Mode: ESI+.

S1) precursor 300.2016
peak_mz=89.060, int=100, ion=C4H9O2+
peak_mz=133.086, int=59, ion=C6H13O3+
peak_mz=177.112, int=18
peak_mz=195.123, int=4
peak_mz=239.149, int=4
peak_mz=283.175, int=43, ion=C12H27O7+ loss of NH3
Annotation: C12H26O7, seen as [M+NH4]+; assigned to Hexaethylene glycol, OCCOCCOCCOCCOCCOCCO. Likely class: Organooxygen compounds. Estimated probability 0.95. RT = 2.9 min.
Structure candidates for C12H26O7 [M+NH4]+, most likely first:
  Hexaethylene glycol, OCCOCCOCCOCCOCCOCCO 95%
  something else 5%

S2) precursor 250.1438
peak_mz=100.076, int=2, ion=C5H10NO+
peak_mz=162.092, int=1, ion=C10H12NO+ loss of C4H8O2
peak_mz=186.128, int=2, ion=C13H16N+ loss of CH2O2 + H2O
peak_mz=188.144, int=2, ion=C13H18N+ loss of CH2O3
peak_mz=190.087, int=2, ion=C11H12NO2+ loss of C3H8O
peak_mz=190.123, int=1, ion=C12H16NO+ loss of C2H4O2
peak_mz=204.102, int=3, ion=C12H14NO2+ loss of C2H6O
peak_mz=204.138, int=3, ion=C13H18NO+ loss of CH2O2
peak_mz=205.098, int=4
peak_mz=205.134, int=2
peak_mz=209.129, int=3
peak_mz=214.123, int=2, ion=C14H16NO+ loss of 2 H2O
peak_mz=218.119, int=1, ion=C13H16NO2+ loss of CH4O
peak_mz=232.095, int=3
peak_mz=232.134, int=12, ion=C14H18NO2+ loss of H2O
peak_mz=233.093, int=1
peak_mz=233.128, int=5
peak_mz=250.144, int=100, ion=precursor
Annotation: The ion is C14H20NO3+. Estimated probability 0.99. RT = 3.0 min

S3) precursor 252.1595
peak_mz=95.086, int=1, ion=C7H11+
peak_mz=124.076, int=2, ion=C7H10NO+
peak_mz=140.071, int=1, ion=C7H10NO2+
peak_mz=166.087, int=1, ion=C9H12NO2+ loss of C5H10O
peak_mz=174.091, int=1, ion=C11H12NO+ loss of C3H10O2
peak_mz=178.086, int=1, ion=C10H12NO2+ loss of C4H10O
peak_mz=188.107, int=1, ion=C12H14NO+ loss of C2H8O2
peak_mz=188.143, int=3, ion=C13H18N+ loss of CH2O2 + H2O
peak_mz=190.159, int=1, ion=C13H20N+ loss of CH2O3
peak_mz=192.101, int=2, ion=C11H14NO2+ loss of C3H8O
peak_mz=206.117, int=2, ion=C12H16NO2+ loss of C2H6O
peak_mz=206.154, int=5, ion=C13H20NO+ loss of CH2O2
peak_mz=207.113, int=2
peak_mz=216.102, int=1
peak_mz=234.112, int=6
peak_mz=234.149, int=10, ion=C14H20NO2+ loss of H2O
peak_mz=235.116, int=1
peak_mz=252.160, int=100, ion=precursor
Annotation: The ion is C14H22NO3+. Estimated probability 1.00. RT = 3.0 min

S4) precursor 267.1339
peak_mz=124.076, int=7, ion=C7H10NO+
peak_mz=138.092, int=8, ion=C8H12NO+
peak_mz=161.096, int=6, ion=C11H13O+
peak_mz=176.106, int=4, ion=C11H14NO+ loss of C2H5NO3
peak_mz=178.123, int=5, ion=C11H16NO+ loss of C2H3NO3
peak_mz=180.102, int=7, ion=C10H14NO2+ loss of C3H5NO2
peak_mz=190.086, int=6, ion=C11H12NO2+ loss of C2H7NO2
peak_mz=204.102, int=20, ion=C12H14NO2+ loss of CH5NO2
peak_mz=206.117, int=5, ion=C12H16NO2+ loss of CH3NO2
peak_mz=207.102, int=5, ion=C12H15O3+ loss of CH4N2O
peak_mz=208.097, int=5, ion=C11H14NO3+ loss of C2H5NO
peak_mz=221.084, int=8
peak_mz=222.112, int=12, ion=C12H16NO3+ loss of CH3NO
peak_mz=225.124, int=5, ion=C11H17N2O3+ loss of C2H2O
peak_mz=232.097, int=18, ion=C13H14NO3+ loss of H2O + NH3
peak_mz=249.125, int=19
peak_mz=250.107, int=61, ion=C13H16NO4+ loss of NH3
peak_mz=267.135, int=100, ion=precursor
Annotation: The ion is C13H19N2O4+. Estimated probability 0.99. RT = 3.0 min

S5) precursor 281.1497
peak_mz=110.060, int=4, ion=C6H8NO+
peak_mz=124.076, int=5, ion=C7H10NO+
peak_mz=138.091, int=5, ion=C8H12NO+
peak_mz=147.092, int=18, ion=C9H11N2+
peak_mz=161.096, int=4, ion=C11H13O+
peak_mz=165.102, int=16, ion=C9H13N2O+
peak_mz=176.107, int=5, ion=C11H14NO+
peak_mz=192.102, int=5, ion=C11H14NO2+ loss of C3H7NO2
peak_mz=204.102, int=4, ion=C12H14NO2+ loss of C2H7NO2
peak_mz=218.118, int=8, ion=C13H16NO2+ loss of CH5NO2
peak_mz=220.133, int=5, ion=C13H18NO2+ loss of CH3NO2
peak_mz=235.147, int=4
peak_mz=236.127, int=8
peak_mz=245.128, int=4
peak_mz=246.113, int=7, ion=C14H16NO3+ loss of H2O + NH3
peak_mz=263.140, int=30, ion=C14H19N2O3+ loss of H2O
peak_mz=264.122, int=13
peak_mz=281.150, int=100, ion=precursor
Annotation: Best ion formula, uncertain: C14H21N2O4+. Estimated probability 0.88. RT = 3.0 min

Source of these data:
Source given for the study: environmental samples
Acquired on: Q Exactive
Preparation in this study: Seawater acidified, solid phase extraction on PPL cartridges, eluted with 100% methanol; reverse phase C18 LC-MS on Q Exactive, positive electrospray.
Extract: solid phase extraction (PPL), methanol
Material: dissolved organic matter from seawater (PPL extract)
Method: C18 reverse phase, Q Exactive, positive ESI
Title: Lab ETNP 2017 and 2018
Accession: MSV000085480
